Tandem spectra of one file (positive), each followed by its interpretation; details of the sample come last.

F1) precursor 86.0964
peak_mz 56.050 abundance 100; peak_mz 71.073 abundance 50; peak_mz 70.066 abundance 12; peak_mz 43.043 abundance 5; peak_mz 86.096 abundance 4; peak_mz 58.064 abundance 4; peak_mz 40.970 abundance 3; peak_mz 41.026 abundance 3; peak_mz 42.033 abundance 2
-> Fragments: 70.066 C4H8N+, 56.050 C3H6N+. The ion is C5H12N+.

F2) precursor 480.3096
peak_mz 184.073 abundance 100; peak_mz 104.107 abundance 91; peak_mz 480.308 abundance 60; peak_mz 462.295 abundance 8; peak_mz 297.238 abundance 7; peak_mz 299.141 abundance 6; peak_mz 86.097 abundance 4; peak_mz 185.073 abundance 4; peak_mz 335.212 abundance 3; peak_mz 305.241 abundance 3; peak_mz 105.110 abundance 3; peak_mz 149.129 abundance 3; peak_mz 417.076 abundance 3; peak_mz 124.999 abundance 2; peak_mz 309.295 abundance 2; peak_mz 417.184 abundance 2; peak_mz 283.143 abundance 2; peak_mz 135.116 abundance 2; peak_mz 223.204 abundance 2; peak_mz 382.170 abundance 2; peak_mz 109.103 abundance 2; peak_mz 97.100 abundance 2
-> Main product ions: 462.295 C23H45NO6P+, 184.073 C5H15NO4P+, 104.107 C5H14NO+, 86.097 C5H12N+. Level 3: LPC 15:1 | C23H46NO7P | [M+H]+. The chain is known only by its carbons and double bonds.

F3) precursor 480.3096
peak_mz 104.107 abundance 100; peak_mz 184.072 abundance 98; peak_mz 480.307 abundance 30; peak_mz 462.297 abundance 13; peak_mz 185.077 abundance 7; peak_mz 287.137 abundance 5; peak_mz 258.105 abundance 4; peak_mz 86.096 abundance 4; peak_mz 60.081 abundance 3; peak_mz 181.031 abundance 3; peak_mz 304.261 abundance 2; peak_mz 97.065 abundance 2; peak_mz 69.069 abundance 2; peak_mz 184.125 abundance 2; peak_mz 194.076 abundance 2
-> Fragment formulas: 462.297 C23H45NO6P+, 184.072 C5H15NO4P+, 104.107 C5H14NO+. Fragments are those of a lysophosphatidylcholine. Mass fits LPC 15:1, C23H46NO7P, as [M+H]+.

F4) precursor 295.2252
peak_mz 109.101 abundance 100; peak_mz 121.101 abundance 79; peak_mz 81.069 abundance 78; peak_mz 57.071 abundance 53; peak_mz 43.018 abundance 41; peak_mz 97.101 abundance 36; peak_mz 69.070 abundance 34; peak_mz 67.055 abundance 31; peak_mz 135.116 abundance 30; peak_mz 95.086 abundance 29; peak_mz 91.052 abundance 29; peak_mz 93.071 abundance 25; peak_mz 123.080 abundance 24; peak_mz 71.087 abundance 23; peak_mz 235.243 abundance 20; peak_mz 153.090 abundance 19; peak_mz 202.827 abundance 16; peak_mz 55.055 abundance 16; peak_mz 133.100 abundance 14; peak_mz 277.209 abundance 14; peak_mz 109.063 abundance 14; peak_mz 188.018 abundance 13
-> Assigned ions: 121.101 C9H13+, 109.101 C8H13+, 81.069 C6H9+, 57.071 C4H9+. The ion is C18H31O3+.

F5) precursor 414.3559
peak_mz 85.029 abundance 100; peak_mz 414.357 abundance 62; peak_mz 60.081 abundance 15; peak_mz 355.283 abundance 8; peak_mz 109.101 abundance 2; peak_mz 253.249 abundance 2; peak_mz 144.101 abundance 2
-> Main product ions: 355.283 C21H39O4+, 85.029 C4H5O2+, 60.081 C3H10N+. CAR 17:0, C24H47NO4, [M+H]+; acylcarnitine by its class-specific fragments.

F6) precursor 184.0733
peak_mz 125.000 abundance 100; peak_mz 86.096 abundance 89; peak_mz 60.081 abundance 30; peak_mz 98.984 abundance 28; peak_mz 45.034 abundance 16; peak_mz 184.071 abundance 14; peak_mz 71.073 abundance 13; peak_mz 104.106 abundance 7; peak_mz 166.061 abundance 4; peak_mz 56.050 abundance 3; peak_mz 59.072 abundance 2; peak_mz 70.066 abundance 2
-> Main product ions: 125.000 C2H6O4P+, 104.106 C5H14NO+, 98.984 H4O4P+, 86.096 C5H12N+, 60.081 C3H10N+, 45.034 C2H5O+. The ion is C5H15NO4P+.

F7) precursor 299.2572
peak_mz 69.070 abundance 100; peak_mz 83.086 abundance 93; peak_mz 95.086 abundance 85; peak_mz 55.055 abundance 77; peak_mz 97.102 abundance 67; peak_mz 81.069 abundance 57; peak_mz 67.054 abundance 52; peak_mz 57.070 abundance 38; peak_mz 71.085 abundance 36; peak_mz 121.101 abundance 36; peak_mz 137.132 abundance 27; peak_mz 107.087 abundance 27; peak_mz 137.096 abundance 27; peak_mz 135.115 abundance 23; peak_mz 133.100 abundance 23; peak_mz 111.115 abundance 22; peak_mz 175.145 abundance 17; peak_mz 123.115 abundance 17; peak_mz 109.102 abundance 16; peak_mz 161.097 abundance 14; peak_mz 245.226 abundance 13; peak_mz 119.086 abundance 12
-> Fragments: 83.086 C6H11+, 69.070 C5H9+. The ion is C18H35O3+.

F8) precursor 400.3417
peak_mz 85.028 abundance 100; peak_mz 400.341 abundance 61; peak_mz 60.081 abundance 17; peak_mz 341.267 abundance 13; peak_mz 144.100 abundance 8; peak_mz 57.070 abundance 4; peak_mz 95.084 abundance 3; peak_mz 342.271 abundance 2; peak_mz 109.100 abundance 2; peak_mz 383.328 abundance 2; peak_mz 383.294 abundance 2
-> Fragments: 341.267 C20H37O4+, 85.028 C4H5O2+, 60.081 C3H10N+. The ion is C23H46NO4+.

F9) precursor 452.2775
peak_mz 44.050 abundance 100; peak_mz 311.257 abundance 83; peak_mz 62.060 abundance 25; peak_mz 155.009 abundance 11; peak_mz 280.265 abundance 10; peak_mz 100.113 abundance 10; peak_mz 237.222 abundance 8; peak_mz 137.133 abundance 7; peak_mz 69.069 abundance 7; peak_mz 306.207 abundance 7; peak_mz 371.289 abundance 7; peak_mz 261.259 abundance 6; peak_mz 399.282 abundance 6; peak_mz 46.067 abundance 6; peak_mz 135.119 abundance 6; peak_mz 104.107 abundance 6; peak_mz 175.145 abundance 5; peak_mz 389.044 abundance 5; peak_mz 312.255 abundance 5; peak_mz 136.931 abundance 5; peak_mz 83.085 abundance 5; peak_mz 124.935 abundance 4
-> Fragment formulas: 311.257 C19H35O3+, 100.113 C6H14N+, 83.085 C6H11+, 69.069 C5H9+, 62.060 C2H8NO+, 44.050 C2H6N+. [M+H]+ of LPE 16:1, C21H42NO7P (rule-based lipid annotation).

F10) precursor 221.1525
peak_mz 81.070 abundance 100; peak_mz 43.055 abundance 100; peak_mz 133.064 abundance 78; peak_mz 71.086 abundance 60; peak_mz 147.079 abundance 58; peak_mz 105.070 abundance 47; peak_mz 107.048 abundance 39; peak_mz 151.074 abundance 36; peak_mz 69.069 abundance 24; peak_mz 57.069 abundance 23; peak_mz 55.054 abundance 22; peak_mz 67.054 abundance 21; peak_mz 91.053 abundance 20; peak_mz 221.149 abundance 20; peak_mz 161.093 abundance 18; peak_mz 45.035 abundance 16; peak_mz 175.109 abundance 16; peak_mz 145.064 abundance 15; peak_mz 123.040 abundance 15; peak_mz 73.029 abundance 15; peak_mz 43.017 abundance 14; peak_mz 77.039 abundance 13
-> Main product ions: 81.070 C6H9+, 43.055 C3H7+. Ion C14H21O2+, likely [M+H]+ of C14H20O2; structure open. Class: Organooxygen compounds.
Ranked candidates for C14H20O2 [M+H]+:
  1-(4-ethoxyphenyl)-4-methylpentan-1-one, CCOc1ccc(C(=O)CCC(C)C)cc1, p=15%
  something else, p=85%

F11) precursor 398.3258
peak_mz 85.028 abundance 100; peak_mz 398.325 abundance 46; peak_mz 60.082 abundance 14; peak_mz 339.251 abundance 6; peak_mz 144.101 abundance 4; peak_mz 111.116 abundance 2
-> Level 3: CAR 16:1 | C23H43NO4 | [M+H]+.

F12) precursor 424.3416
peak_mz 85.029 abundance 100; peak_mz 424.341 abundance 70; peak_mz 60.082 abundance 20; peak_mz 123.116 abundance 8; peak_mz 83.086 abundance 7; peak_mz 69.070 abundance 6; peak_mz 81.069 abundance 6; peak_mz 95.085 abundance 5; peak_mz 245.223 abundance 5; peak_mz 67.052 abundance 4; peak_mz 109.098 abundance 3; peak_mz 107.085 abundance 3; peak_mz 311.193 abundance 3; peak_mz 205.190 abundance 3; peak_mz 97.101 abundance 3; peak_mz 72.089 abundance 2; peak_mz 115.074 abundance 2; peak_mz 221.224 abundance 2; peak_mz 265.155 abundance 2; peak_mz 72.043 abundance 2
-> Fragment formulas: 123.116 C9H15+, 85.029 C4H5O2+, 83.086 C6H11+. The ion is C25H46NO4+.

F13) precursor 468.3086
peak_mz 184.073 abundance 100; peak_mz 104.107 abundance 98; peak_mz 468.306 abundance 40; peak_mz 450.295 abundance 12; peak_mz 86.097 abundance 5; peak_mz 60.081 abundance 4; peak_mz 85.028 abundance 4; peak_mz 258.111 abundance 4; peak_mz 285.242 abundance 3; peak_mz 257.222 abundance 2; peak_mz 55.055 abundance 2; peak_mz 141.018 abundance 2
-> Level 3: LPC 14:0 | C22H46NO7P | [M+H]+.

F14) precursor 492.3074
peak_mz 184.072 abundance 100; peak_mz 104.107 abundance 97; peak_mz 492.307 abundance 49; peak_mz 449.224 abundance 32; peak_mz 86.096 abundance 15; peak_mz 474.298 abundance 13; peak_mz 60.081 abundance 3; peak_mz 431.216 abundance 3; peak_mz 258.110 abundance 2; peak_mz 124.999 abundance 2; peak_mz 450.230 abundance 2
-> Main product ions: 184.072 C5H15NO4P+, 104.107 C5H14NO+. LPC 16:2, C24H46NO7P, [M+H]+; lysophosphatidylcholine by its class-specific fragments.

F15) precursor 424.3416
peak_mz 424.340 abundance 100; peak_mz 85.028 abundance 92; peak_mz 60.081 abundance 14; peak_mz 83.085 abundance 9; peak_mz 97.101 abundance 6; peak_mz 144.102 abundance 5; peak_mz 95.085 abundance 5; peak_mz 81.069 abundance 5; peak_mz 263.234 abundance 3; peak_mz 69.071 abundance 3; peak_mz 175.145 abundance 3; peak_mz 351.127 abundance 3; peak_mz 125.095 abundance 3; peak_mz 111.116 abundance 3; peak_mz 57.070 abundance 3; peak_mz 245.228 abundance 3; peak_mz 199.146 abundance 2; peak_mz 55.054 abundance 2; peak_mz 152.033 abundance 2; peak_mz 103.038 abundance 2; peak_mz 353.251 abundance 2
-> Main product ions: 85.028 C4H5O2+, 83.085 C6H11+, 60.081 C3H10N+. The ion is C25H46NO4+. Class: Fatty Acyls.

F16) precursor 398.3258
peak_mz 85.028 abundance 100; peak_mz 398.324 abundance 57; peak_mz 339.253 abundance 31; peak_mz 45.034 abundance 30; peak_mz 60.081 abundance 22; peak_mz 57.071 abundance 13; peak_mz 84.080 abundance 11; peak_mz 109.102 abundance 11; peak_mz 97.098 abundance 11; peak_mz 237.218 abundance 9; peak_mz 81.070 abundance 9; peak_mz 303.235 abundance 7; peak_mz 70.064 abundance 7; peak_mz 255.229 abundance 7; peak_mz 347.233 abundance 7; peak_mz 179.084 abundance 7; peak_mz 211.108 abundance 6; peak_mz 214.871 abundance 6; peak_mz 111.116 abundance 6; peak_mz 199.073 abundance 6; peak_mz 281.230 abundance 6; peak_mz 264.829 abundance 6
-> Assigned ions: 339.253 C20H35O4+, 109.102 C8H13+, 85.028 C4H5O2+, 84.080 C5H10N+, 60.081 C3H10N+, 45.034 C2H5O+. Level 3: CAR 16:1 | C23H43NO4 | [M+H]+. Double-bond position and branching are not determined.

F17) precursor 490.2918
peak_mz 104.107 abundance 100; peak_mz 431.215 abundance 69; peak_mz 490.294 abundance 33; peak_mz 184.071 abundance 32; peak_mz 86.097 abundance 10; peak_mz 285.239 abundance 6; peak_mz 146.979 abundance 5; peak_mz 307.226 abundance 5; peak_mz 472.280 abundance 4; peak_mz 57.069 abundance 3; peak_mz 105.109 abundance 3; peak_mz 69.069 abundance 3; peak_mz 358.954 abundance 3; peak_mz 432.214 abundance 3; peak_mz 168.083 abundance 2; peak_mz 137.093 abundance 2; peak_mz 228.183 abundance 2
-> Assigned ions: 431.215 C19H37NaO7P+, 104.107 C5H14NO+, 86.097 C5H12N+. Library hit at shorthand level: LPC 14:0 | C22H46NO7P | [M+Na]+. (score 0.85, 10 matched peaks).

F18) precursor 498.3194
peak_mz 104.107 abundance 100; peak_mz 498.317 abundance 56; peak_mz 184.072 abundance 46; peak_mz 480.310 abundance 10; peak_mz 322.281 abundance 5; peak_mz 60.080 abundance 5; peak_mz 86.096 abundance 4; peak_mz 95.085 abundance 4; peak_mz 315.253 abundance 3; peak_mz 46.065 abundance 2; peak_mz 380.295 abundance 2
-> No confident match or formula.

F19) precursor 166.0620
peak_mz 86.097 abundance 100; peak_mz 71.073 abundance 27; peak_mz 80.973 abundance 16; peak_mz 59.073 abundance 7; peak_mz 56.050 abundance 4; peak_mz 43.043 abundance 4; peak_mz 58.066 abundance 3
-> Unknown.

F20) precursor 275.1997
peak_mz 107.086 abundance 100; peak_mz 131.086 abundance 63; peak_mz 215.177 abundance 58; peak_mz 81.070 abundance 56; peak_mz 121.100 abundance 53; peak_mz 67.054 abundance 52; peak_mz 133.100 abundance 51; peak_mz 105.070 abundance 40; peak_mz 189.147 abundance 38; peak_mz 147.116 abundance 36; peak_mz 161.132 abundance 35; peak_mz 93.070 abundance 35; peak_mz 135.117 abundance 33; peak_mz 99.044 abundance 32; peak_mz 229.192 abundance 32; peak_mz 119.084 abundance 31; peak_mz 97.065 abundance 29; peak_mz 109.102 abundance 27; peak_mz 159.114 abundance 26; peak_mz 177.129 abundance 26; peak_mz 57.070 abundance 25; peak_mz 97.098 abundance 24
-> Peaks explained: 131.086 C10H11+, 107.086 C8H11+, 81.070 C6H9+, 67.054 C5H7+. The ion is C18H27O2+.

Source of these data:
Source: Homo sapiens
Mass spectrometer: 6545 Q-TOF LC/MS
Study: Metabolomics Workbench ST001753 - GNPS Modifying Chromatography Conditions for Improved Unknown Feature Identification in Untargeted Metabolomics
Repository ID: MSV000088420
